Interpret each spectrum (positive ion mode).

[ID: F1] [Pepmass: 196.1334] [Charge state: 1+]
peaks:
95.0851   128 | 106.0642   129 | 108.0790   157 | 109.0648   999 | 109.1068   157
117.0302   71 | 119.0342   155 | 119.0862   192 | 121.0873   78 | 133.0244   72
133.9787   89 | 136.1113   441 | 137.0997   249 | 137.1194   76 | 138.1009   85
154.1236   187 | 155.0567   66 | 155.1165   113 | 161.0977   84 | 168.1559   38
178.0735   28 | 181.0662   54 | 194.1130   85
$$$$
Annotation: Composition C11H18NO2+; not identified further. Confidence 0.99. Eluted at 3.0 min.
Fragment ions: 95.0851 C7H11+ | 106.0642 C7H8N+ (loss of C4H10O2) | 109.0648 C7H9O+ (loss of C4H9NO) | 119.0862 C9H11+ (loss of C2H7NO2) | 136.1113 C9H14N+ (loss of C2H4O2) | 154.1236 C9H16NO+ (loss of C2H2O)

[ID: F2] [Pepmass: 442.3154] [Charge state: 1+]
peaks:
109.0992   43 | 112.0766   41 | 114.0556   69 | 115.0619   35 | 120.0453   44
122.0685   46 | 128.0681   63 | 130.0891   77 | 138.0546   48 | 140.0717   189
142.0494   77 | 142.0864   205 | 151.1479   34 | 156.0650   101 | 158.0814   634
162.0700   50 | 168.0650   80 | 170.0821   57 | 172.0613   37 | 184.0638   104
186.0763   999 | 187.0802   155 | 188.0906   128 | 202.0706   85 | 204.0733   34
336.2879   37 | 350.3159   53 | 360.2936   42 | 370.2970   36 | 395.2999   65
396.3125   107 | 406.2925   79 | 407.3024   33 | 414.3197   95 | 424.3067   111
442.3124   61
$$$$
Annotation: Best ion formula, uncertain: C24H44NO6+. Confidence 0.78. Eluted at 6.4 min.
Fragment ions: 112.0766 C6H10NO+ | 114.0556 C5H8NO2+ | 120.0453 C7H6NO+ | 138.0546 C7H8NO2+ | 142.0494 C6H8NO3+ | 142.0864 C7H12NO2+ | 156.0650 C7H10NO3+ | 158.0814 C7H12NO3+ | 168.0650 C8H10NO3+ | 170.0821 C8H12NO3+ | 186.0763 C8H12NO4+ | 188.0906 C8H14NO4+ | 202.0706 C8H12NO5+ | 396.3125 C23H42NO4+ (loss of CH2O2) | 406.2925 C24H40NO4+ (loss of 2 H2O) | 414.3197 C23H44NO5+ (loss of CO) | 424.3067 C24H42NO5+ (loss of H2O) | 442.3124 C24H44NO6+ (precursor)

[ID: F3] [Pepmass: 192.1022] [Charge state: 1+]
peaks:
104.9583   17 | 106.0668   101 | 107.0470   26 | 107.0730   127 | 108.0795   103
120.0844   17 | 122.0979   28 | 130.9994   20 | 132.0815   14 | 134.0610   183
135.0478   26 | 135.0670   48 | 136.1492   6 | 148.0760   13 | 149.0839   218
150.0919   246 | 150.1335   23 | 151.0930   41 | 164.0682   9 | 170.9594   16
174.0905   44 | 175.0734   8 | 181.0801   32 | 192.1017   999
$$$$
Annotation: Composition C11H14NO2+; not identified further. Likely class: Pyridines and derivatives. Confidence 1.00. Eluted at 2.4 min.
Fragment ions: 108.0795 C7H10N+ (loss of C4H4O2) | 132.0815 C9H10N+ (loss of C2H4O2) | 134.0610 C8H8NO+ (loss of C3H6O) | 148.0760 C9H10NO+ (loss of C2H4O) | 150.0919 C9H12NO+ (loss of C2H2O) | 174.0905 C11H12NO+ (loss of H2O) | 192.1017 C11H14NO2+ (precursor)

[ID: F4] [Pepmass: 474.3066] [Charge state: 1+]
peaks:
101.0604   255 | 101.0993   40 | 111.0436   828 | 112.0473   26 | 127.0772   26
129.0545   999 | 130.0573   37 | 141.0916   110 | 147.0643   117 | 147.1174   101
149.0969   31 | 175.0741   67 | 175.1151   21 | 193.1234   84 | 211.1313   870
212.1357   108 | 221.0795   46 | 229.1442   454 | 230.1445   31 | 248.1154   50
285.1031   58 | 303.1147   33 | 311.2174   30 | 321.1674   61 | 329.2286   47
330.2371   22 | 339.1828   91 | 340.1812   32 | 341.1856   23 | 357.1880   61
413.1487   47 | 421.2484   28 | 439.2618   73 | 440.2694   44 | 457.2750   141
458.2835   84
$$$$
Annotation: Ion C24H44NO8+, likely [M+NH4]+ of C24H40O8; structure open. Confidence 0.94. Eluted at 6.3 min.
Fragment ions: 101.0604 C5H9O2+ | 111.0436 C6H7O2+ | 129.0545 C6H9O3+ | 141.0916 C8H13O2+ | 147.0643 C6H11O4+ | 147.1174 C11H15+ | 175.0741 C11H11O2+ | 193.1234 C12H17O2+ | 211.1313 C12H19O3+ | 221.0795 C12H13O4+ | 229.1442 C12H21O4+ | 357.1880 C18H29O7+ | 457.2750 C24H41O8+ (loss of NH3)
Structure candidates for C24H40O8 [M+NH4]+, most likely first: 0.21 O=C1CCCCC(=O)OCCCCCCOC(=O)CCCCC(=O)OCCCCCCO1 (in silico) | 0.79 none of these

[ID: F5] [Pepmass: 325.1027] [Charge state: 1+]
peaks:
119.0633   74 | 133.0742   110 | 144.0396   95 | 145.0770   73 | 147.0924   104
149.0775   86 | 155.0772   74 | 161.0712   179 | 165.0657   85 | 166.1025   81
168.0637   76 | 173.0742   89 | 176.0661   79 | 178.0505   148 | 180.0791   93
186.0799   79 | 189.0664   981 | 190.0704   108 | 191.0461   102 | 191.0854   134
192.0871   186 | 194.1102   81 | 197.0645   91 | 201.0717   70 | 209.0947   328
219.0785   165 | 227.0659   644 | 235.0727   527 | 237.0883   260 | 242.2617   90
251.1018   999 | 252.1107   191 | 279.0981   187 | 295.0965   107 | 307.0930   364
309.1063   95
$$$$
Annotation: Ion C14H17N2O7+, likely [M+H]+ of C14H16N2O7; structure open. Confidence 0.83. Eluted at 2.7 min.
Fragment ions: 145.0770 C9H9N2+ | 147.0924 C9H11N2+ | 161.0712 C9H9N2O+ | 165.0657 C8H9N2O2+ | 168.0637 C8H10NO3+ | 178.0505 C9H8NO3+ | 180.0791 C13H10N+ | 189.0664 C10H9N2O2+ | 191.0461 C9H7N2O3+ | 197.0645 C6H13O7+ | 227.0659 C9H11N2O5+ (loss of C5H6O2) | 235.0727 C11H11N2O4+ (loss of C3H6O3) | 237.0883 C11H13N2O4+ (loss of C3H4O3) | 251.1018 C12H15N2O4+ (loss of C2H2O3) | 279.0981 C13H15N2O5+ (loss of CH2O2) | 307.0930 C14H15N2O6+ (loss of H2O)
Structure candidates for C14H16N2O7 [M+H]+, most likely first: 0.13 Portulacaxanthin I, O=C(O)C1=CC(=CC=[N+]2CC(O)CC2C(=O)[O-])CC(C(=O)O)N1 | 0.03 O=Cc1cc2c(cc(CC(O)CO)n2CC(=O)O)n1CC(=O)O | 0.84 none of these

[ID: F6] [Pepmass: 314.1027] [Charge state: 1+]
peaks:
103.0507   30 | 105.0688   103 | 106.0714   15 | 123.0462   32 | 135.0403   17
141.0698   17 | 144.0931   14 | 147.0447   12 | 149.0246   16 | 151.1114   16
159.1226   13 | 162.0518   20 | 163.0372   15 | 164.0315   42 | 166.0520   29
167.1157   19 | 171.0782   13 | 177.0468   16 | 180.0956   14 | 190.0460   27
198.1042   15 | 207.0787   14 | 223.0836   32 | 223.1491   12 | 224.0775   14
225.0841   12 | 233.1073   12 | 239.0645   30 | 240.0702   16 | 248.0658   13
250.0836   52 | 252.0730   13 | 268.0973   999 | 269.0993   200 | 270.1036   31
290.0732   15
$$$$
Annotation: Ion C17H16NO5+, likely [M+H]+ of C17H15NO5; structure open. Confidence 0.97. Eluted at 3.6 min.
Fragment ions: 105.0688 C8H9+ | 268.0973 C16H14NO3+ (loss of CH2O2)
Structure candidates for C17H15NO5 [M+H]+, most likely first: 0.19 O=C(O)C(Cc1ccccc1)N1Cc2c(O)cc(O)cc2C1=O (in silico) | 0.81 none of these

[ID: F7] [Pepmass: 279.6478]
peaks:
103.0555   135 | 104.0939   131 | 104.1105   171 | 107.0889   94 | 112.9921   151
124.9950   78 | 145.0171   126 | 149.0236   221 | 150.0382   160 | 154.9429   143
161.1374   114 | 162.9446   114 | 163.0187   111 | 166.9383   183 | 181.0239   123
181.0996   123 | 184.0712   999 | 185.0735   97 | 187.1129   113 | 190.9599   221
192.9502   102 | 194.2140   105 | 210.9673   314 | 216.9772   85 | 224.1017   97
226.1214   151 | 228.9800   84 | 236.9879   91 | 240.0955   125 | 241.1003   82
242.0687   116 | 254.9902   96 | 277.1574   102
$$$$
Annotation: Not annotated. Eluted at 5.9 min.

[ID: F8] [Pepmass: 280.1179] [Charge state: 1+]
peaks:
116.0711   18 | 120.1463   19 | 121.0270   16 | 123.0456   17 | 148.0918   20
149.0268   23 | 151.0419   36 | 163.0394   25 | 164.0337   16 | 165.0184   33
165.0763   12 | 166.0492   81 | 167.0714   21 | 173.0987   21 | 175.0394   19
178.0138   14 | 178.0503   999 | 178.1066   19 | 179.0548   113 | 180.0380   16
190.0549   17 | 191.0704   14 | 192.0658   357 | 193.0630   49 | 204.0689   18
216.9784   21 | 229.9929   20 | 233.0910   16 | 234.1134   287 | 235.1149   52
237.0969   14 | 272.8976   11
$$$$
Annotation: Ion C14H18NO5+, likely [M+H]+ of C14H17NO5; structure open. Likely class: Carboxylic acids and derivatives. Confidence 0.99. Eluted at 3.6 min.
Fragment ions: 166.0492 C8H8NO3+ | 178.0503 C9H8NO3+ | 192.0658 C10H10NO3+ (loss of C4H8O2) | 234.1134 C13H16NO3+ (loss of CH2O2)
Structure candidates for C14H17NO5 [M+H]+, most likely first: 0.22 CC(C)CC(C(=O)O)N1Cc2c(O)cc(O)cc2C1=O (in silico) | 0.78 none of these

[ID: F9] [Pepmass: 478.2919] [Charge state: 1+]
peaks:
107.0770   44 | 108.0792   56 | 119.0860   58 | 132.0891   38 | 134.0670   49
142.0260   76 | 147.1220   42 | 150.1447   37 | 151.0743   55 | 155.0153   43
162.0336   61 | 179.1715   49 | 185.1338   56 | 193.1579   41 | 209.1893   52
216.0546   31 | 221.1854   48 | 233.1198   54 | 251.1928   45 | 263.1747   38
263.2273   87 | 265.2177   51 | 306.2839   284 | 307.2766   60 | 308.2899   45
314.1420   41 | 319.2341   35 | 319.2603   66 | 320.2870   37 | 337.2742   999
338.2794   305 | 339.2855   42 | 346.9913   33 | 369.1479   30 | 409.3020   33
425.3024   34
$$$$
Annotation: Lipid: LPE 18:2 (C23H44NO7P, [M+H]+). Double-bond position and branching are not determined. Eluted at 5.8 min.
Fragment ions: 108.0792 C7H10N+ | 119.0860 C9H11+ | 142.0260 C2H9NO4P+ | 151.0743 C9H11O2+ | 193.1579 C13H21O+ | 209.1893 C14H25O+ | 265.2177 C17H29O2+ | 319.2603 C21H35O2+ | 337.2742 C21H37O3+

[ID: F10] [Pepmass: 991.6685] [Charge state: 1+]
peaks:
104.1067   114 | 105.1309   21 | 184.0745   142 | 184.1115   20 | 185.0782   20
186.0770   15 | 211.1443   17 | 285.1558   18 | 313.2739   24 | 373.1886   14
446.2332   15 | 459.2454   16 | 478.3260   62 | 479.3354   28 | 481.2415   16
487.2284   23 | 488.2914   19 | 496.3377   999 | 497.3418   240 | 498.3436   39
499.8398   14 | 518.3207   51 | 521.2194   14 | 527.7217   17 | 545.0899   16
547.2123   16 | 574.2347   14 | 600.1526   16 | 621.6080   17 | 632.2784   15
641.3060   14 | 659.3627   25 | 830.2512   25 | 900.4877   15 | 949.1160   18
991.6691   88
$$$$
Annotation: Composition C48H101N2O14P2+; not identified further. Likely class: Glycerophospholipids. Confidence 0.98. Eluted at 6.0 min.
Fragment ions: 104.1067 C5H14NO+ | 991.6691 C48H101N2O14P2+ (precursor)

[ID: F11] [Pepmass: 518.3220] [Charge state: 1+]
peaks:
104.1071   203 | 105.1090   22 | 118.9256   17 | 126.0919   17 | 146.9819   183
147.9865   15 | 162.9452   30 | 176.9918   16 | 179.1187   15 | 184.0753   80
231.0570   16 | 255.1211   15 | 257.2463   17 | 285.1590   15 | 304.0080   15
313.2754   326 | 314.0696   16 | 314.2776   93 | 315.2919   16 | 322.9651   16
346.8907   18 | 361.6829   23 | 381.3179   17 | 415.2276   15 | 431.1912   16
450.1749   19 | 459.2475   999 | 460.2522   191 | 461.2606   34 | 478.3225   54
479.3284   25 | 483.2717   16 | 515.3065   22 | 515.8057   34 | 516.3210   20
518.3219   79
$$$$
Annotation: [M+Na]+ of LPC 16:0, C24H50NO7P. Confidence 0.94. Eluted at 6.0 min.
Fragment ions: 104.1071 C5H14NO+ | 146.9819 C2H5NaO4P+ | 184.0753 C12H10NO+ | 459.2475 C21H41NaO7P+ (loss of C3H9N) | 518.3219 C24H50NNaO7P+ (precursor)

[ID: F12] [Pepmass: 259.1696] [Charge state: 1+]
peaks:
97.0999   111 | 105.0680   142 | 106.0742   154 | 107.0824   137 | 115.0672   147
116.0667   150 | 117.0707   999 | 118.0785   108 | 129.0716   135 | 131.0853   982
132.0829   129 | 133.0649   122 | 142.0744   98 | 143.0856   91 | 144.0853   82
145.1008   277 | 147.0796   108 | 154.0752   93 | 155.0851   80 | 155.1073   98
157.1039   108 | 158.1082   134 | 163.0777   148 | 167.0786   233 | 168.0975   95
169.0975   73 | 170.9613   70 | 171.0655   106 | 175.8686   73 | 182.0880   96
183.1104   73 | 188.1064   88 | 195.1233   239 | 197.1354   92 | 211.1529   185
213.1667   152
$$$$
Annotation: Composition C17H23O2+; not identified further. Confidence 0.96. Eluted at 5.8 min.
Fragment ions: 97.0999 C7H13+ | 117.0707 C9H9+ | 131.0853 C10H11+ | 133.0649 C9H9O+ | 143.0856 C11H11+ | 145.1008 C11H13+ | 147.0796 C10H11O+ | 155.0851 C12H11+ | 155.1073 C9H15O2+

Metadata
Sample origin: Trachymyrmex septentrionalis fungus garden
Acquired on: maXis
Study design: Fungus gardens of the ant Trachymyrmex septentrionalis were extracted and profiled by LC-MS/MS for metabolomics. Samples are numbered fungus garden extracts with no explicit treatment groups, alongside methanol blanks and standard mixes.
Preparation in this study: Fungus garden extracted with DCM:MeOH 2:1; UPLC on Kinetex 1.7 um C18 column (50x2.1 mm) with maXis Q-TOF (Bruker) ESI MS/MS.
Sample: method: C18 UHPLC, maXis Q-TOF ESI; material: fungus garden; extract: DCM:MeOH 2:1
Project: 20180213 NSF FGA metadata MassIVE
Keywords: Fungus-growing Ants, Trachymyrmex septentrionalis
